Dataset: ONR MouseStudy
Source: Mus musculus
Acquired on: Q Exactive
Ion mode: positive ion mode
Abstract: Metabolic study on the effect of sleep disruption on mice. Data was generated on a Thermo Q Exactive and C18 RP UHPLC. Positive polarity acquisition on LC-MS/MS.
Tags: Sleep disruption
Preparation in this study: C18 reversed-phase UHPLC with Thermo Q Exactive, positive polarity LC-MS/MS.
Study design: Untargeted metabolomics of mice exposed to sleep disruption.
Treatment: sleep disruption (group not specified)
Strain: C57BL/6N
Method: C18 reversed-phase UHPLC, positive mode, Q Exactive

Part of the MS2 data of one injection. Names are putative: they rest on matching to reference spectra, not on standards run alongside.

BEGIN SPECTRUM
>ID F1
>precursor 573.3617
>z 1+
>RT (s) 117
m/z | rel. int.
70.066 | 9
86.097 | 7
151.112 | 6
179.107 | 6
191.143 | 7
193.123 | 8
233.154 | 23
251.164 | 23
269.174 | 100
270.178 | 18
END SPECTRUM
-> Composition C30H53O10+; not identified further. Confidence 0.95.
Peak formulas, by exact mass: 269.174 = C15H25O4+; 251.164 = C15H23O3+; 233.154 = C15H21O2+; 193.123 = C12H17O2+; 191.143 = C13H19O+; 179.107 = C11H15O2+; 151.112 = C10H15O+

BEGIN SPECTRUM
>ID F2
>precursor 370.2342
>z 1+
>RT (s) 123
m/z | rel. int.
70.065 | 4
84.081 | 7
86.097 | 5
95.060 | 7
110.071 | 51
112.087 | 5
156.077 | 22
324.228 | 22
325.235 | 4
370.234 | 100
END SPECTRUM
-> Tentative composition C18H32N3O5+. Likely class: Carboxylic acids and derivatives. Confidence 0.84.
Peak formulas, by exact mass: 370.234 = C18H32N3O5+ precursor; 324.228 = C17H30N3O3+ (CH2O2 lost); 156.077 = C6H10N3O2+; 112.087 = C5H10N3+; 110.071 = C5H8N3+; 95.060 = C5H7N2+; 86.097 = C5H12N+; 84.081 = C5H10N+; 70.065 = C4H8N+

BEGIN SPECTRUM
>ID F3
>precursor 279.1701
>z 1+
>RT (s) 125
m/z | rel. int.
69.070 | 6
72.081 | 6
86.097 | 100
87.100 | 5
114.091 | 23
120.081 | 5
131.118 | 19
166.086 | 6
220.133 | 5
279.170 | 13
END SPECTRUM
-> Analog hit: Ile-Tyr | CCC(C)C(N)C(=O)NC(Cc1ccc(O)cc1)C(=O)O | [M+H]+ | delta -15.9949 | -O. 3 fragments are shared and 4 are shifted. Formula C15H22N2O3, [M+H]+. Treat the relationship as a lead only.
Peak formulas, by exact mass: 279.170 = C15H23N2O3+ precursor; 166.086 = C9H12NO2+; 120.081 = C8H10N+; 86.097 = C5H12N+

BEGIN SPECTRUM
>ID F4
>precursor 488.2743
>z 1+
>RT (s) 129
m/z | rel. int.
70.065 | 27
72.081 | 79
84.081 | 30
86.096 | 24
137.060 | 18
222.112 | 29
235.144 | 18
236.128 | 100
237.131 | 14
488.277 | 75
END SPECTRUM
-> Composition C26H38N3O6+; not identified further. Likely class: Phenols. Confidence 0.99.
Peak formulas, by exact mass: 488.277 = C26H38N3O6+ precursor; 236.128 = C13H18NO3+; 235.144 = C13H19N2O2+; 222.112 = C12H16NO3+; 137.060 = C8H9O2+; 86.096 = C5H12N+; 84.081 = C5H10N+; 72.081 = C4H10N+; 70.065 = C4H8N+

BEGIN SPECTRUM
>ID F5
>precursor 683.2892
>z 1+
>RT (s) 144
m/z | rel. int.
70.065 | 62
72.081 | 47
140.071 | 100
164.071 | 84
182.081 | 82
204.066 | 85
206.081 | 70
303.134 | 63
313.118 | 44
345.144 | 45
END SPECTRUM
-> Level 4: C28H47N2O17+.
Peak formulas, by exact mass: 345.144 = C18H21N2O5+; 313.118 = C17H17N2O4+; 303.134 = C16H19N2O4+; 206.081 = C11H12NO3+; 204.066 = C11H10NO3+; 182.081 = C9H12NO3+; 164.071 = C9H10NO2+; 140.071 = C7H10NO2+; 72.081 = C4H10N+; 70.065 = C4H8N+

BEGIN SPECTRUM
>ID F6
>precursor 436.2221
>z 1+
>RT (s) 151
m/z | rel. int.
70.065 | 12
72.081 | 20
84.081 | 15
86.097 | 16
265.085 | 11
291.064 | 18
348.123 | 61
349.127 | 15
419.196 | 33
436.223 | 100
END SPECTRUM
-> C25H30N3O4+; most likely C25H29N3O4 as [M+H]+. No structure assigned. Confidence 0.88.
Peak formulas, by exact mass: 436.223 = C25H30N3O4+ precursor; 419.196 = C25H27N2O4+ (NH3 lost); 348.123 = C21H18NO4+ (C4H12N2 lost); 291.064 = C18H11O4+; 265.085 = C17H13O3+; 86.097 = C5H12N+; 84.081 = C5H10N+; 72.081 = C4H10N+; 70.065 = C4H8N+
Ranked candidates for C25H29N3O4 [M+H]+: Cadabicine, O=C1C=Cc2ccc(O)c(c2)Oc2ccc(cc2)C=CC(=O)NCCCNCCCCN1 (22%); O=C1C=Cc2ccc(cc2)Oc2cc(ccc2O)C=CC(=O)NCCCNCCCCN1 (in silico) (6%); not listed (72%)

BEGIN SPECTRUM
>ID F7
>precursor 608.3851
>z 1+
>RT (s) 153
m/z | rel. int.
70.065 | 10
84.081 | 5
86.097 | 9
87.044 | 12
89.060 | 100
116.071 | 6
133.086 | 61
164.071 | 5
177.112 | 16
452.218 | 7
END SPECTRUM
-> Composition C26H58NO14+; not identified further. Likely class: Organooxygen compounds. Confidence 0.99.
Peak formulas, by exact mass: 177.112 = C8H17O4+; 164.071 = C9H10NO2+; 89.060 = C4H9O2+; 87.044 = C4H7O2+

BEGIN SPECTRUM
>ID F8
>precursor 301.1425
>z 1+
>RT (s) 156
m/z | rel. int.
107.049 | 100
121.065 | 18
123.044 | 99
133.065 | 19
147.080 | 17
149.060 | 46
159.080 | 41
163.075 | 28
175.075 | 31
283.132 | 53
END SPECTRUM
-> Composition C18H21O4+; not identified further. Confidence 1.00.
Peak formulas, by exact mass: 283.132 = C18H19O3+ (H2O lost); 175.075 = C11H11O2+; 163.075 = C10H11O2+; 159.080 = C11H11O+; 149.060 = C9H9O2+; 147.080 = C10H11O+; 133.065 = C9H9O+; 123.044 = C7H7O2+; 121.065 = C8H9O+; 107.049 = C7H7O+
Ranked candidates: Oc1cccc(CC2COCC2Cc2cc(O)cc(O)c2)c1 as [M+H]+ (in silico) (5%); 4-Hydroxyenterodiol, OCC(Cc1cccc(O)c1)C(CO)Cc1ccc(O)c(O)c1 as [M+H-H2O]+ (5%); not listed (90%)

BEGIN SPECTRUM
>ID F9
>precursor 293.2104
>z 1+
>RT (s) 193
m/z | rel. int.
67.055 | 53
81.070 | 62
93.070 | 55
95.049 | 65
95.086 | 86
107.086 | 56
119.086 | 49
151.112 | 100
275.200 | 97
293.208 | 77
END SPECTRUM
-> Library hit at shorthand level: FA 18:3;O2 | C18H30O4 | [M+H-H2O]+. (fatty acid).
Peak formulas, by exact mass: 293.208 = C18H29O3+ precursor; 275.200 = C18H27O2+ (H2O lost); 151.112 = C10H15O+; 119.086 = C9H11+; 107.086 = C8H11+; 95.086 = C7H11+; 95.049 = C6H7O+; 93.070 = C7H9+; 81.070 = C6H9+; 67.055 = C5H7+

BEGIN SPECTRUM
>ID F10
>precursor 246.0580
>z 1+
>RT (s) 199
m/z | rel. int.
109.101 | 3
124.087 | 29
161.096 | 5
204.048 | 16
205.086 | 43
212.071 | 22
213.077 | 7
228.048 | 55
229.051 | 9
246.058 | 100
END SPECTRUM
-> C13H12NO2S+; most likely C13H11NO2S as [M+H]+. No structure assigned. Confidence 0.94.
Peak formulas, by exact mass: 246.058 = C13H12NO2S+ precursor; 228.048 = C13H10NOS+ (H2O lost); 213.077 = C13H11NO2+•; 212.071 = C13H10NO2+ (H2S lost); 204.048 = C11H10NOS+ (C2H2O lost)

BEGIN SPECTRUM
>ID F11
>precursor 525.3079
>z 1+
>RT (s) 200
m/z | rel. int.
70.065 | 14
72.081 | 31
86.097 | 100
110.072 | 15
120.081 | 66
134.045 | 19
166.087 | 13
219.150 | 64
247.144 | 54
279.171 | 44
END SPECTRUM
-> C29H41N4O5+; most likely C29H40N4O5 as [M+H]+. No structure assigned. Confidence 0.92.
Peak formulas, by exact mass: 279.171 = C15H23N2O3+; 247.144 = C14H19N2O2+; 219.150 = C13H19N2O+; 166.087 = C9H12NO2+; 134.045 = C4H8NO4+; 120.081 = C8H10N+; 110.072 = C5H8N3+; 86.097 = C5H12N+; 72.081 = C4H10N+; 70.065 = C4H8N+

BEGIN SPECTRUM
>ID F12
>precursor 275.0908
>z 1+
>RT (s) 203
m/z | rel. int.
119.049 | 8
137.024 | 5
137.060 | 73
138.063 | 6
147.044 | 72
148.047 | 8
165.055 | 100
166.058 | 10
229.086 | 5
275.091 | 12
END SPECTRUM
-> C15H15O5+; most likely C15H14O5 as [M+H]+. No structure assigned. Confidence 0.98.
Peak formulas, by exact mass: 275.091 = C15H15O5+ precursor; 229.086 = C14H13O3+ (CH2O2 lost); 165.055 = C9H9O3+; 147.044 = C9H7O2+; 137.060 = C8H9O2+; 137.024 = C7H5O3+; 119.049 = C8H7O+
Ranked candidates for C15H14O5 [M+H]+: 1,2-bis(3,4-dihydroxyphenyl)propan-1-one, CC(C(=O)c1ccc(O)c(O)c1)c1ccc(O)c(O)c1 (18%); not listed (82%)

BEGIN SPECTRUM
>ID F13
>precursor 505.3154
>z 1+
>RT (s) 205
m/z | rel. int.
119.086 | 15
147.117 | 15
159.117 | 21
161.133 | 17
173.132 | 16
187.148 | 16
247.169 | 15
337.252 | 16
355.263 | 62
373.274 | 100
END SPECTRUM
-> Level 3: related to the [M+H]+ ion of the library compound, CC(CCC(=O)OCC=CCO)C1CCC2C3C(=O)CC4CC(O)CCC4(C)C3CCC12C, with +CO2 (+43.9898 Da). 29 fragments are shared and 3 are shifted. Ion C29H45O7+, neutral C29H44O7. The scaffold is a hypothesis.
Peak formulas, by exact mass: 373.274 = C24H37O3+; 355.263 = C24H35O2+; 337.252 = C24H33O+; 247.169 = C16H23O2+; 187.148 = C14H19+; 173.132 = C13H17+; 161.133 = C12H17+; 159.117 = C12H15+; 147.117 = C11H15+; 119.086 = C9H11+

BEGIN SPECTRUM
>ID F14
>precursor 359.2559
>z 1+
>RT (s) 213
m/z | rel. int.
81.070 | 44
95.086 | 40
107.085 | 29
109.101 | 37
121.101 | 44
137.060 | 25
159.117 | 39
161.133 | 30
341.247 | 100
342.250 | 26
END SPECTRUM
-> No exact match. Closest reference: Deoxycholic acid, CC(CCC(=O)O)C1CCC2C3CCC4CC(O)CCC4(C)C3CC(O)C12C ([M+H-H2O]+ 375.2894), shifted by -16.0313 (-CH4). (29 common, 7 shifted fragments) That gives C23H35O3+. The link is tentative.
Peak formulas, by exact mass: 341.247 = C23H33O2+ (H2O lost); 161.133 = C12H17+; 159.117 = C12H15+; 109.101 = C8H13+; 107.085 = C8H11+; 95.086 = C7H11+; 81.070 = C6H9+

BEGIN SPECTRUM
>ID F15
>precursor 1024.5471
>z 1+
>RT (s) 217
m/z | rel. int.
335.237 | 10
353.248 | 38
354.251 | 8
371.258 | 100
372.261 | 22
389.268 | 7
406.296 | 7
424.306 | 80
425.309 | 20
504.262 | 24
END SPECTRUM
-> No annotation.

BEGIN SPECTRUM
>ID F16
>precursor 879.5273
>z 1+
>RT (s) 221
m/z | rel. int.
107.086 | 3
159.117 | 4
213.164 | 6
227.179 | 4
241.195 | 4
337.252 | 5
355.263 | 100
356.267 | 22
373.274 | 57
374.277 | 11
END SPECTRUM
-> No annotation.

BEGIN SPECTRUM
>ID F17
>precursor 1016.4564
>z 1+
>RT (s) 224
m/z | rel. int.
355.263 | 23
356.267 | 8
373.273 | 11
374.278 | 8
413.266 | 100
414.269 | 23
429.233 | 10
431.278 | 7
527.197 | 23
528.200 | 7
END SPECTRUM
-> Unknown.

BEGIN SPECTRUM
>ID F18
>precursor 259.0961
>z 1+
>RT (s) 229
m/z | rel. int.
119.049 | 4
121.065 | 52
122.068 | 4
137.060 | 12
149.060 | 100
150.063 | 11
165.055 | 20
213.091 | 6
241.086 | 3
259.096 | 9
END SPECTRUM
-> Composition C15H15O4+; not identified further. Likely class: Stilbenes. Confidence 1.00.
Peak formulas, by exact mass: 259.096 = C15H15O4+ precursor; 213.091 = C14H13O2+ (CH2O2 lost); 165.055 = C9H9O3+ (C6H6O lost); 149.060 = C9H9O2+; 137.060 = C8H9O2+; 121.065 = C8H9O+; 119.049 = C8H7O+

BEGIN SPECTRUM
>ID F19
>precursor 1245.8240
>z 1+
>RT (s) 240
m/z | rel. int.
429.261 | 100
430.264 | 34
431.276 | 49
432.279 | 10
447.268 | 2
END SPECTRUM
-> Not annotated.

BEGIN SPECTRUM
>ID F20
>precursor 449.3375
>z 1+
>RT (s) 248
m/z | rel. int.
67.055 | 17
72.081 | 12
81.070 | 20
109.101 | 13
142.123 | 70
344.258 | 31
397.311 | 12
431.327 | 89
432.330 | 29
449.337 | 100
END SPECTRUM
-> Tentative composition C26H45N2O4+. Confidence 0.82.
Peak formulas, by exact mass: 449.337 = C26H45N2O4+ precursor; 431.327 = C26H43N2O3+ (H2O lost); 344.258 = C22H34NO2+; 142.123 = C8H16NO+; 109.101 = C8H13+; 81.070 = C6H9+; 72.081 = C4H10N+; 67.055 = C5H7+

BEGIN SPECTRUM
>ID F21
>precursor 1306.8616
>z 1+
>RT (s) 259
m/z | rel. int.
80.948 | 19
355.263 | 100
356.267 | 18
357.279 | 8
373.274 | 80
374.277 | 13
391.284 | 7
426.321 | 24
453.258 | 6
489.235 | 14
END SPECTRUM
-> No annotation.

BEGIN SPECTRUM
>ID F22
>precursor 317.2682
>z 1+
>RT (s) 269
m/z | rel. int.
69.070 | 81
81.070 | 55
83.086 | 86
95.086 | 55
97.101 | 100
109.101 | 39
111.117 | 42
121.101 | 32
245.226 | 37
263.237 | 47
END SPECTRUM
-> C18H37O4+; most likely C18H36O4 as [M+H]+. No structure assigned. Confidence 0.97.
Peak formulas, by exact mass: 263.237 = C18H31O+ (3 H2O lost); 245.226 = C18H29+ (H8O4 lost); 111.117 = C8H15+; 109.101 = C8H13+; 97.101 = C7H13+; 95.086 = C7H11+; 83.086 = C6H11+; 81.070 = C6H9+; 69.070 = C5H9+

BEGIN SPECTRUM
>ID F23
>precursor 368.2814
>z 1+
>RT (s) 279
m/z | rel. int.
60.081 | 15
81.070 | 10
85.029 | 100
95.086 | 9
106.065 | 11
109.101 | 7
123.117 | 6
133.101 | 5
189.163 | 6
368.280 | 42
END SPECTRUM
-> Composition C21H38NO4+; not identified further. Confidence 1.00.
Peak formulas, by exact mass: 368.280 = C21H38NO4+ precursor; 189.163 = C14H21+; 123.117 = C9H15+; 109.101 = C8H13+; 106.065 = C7H8N+; 95.086 = C7H11+; 85.029 = C4H5O2+; 81.070 = C6H9+; 60.081 = C3H10N+

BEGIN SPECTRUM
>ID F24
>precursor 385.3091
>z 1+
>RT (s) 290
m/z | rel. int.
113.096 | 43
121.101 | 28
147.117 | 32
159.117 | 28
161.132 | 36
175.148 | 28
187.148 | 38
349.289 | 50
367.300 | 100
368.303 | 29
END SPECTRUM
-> Composition C26H41O2+; not identified further. Likely class: Steroids and steroid derivatives. Confidence 0.99.
Peak formulas, by exact mass: 367.300 = C26H39O+ (H2O lost); 349.289 = C26H37+ (2 H2O lost); 187.148 = C14H19+; 175.148 = C13H19+; 161.132 = C12H17+; 159.117 = C12H15+; 147.117 = C11H15+; 113.096 = C7H13O+

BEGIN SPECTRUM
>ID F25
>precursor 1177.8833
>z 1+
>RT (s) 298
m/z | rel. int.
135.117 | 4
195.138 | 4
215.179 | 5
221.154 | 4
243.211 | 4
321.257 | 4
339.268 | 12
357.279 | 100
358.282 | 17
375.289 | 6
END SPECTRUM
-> Unknown.

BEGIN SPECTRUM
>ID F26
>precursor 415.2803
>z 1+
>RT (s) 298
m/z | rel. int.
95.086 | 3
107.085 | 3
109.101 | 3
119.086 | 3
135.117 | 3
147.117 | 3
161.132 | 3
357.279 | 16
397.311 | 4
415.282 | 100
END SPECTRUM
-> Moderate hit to Deoxycholic acid, CC(CCC(=O)O)C1CCC2C3CCC4CC(O)CCC4(C)C3CC(O)C12C; C24H40O4 as [M+Na]+. The formula is firmer than the structure. Alternative with the same formula: CC(CCC(=O)O)C1CCC2C3CCC4C(O)C(O)CCC4(C)C3CCC12C.
Peak formulas, by exact mass: 415.282 = C24H40NaO4+ precursor; 357.279 = C24H37O2+ (H3NaO2 lost); 161.132 = C12H17+; 147.117 = C11H15+; 135.117 = C10H15+; 119.086 = C9H11+; 109.101 = C8H13+; 107.085 = C8H11+; 95.086 = C7H11+

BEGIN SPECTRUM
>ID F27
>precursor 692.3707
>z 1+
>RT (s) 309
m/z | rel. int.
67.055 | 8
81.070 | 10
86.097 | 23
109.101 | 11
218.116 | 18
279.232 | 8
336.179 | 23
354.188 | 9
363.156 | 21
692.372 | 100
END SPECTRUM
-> C33H55N3NaO11+; most likely C33H55N3O11 as [M+Na]+. No structure assigned. Likely class: Peptidomimetics. Confidence 0.91.
Peak formulas, by exact mass: 692.372 = C33H55N3NaO11+ precursor; 279.232 = C18H31O2+; 109.101 = C8H13+; 86.097 = C5H12N+; 81.070 = C6H9+; 67.055 = C5H7+
Ranked candidates for C33H55N3O11 [M+Na]+: CC(C)C1OC(=O)C(C(C)C)N(C)C(=O)C(C(C)C)OC(=O)C(C(C)C(=O)O)N(C)C(=O)C(C(C)C)OC(=O)C(C(C)C)N(C)C1=O (in silico) (13%); CC(C)C1OC(=O)C(C(C)C)N(C)C(=O)C(C(C)C)OC(=O)C(C(C)C)N(C)C(=O)C(C(C)C(=O)O)OC(=O)C(C(C)C)N(C)C1=O (in silico) (7%); not listed (80%)
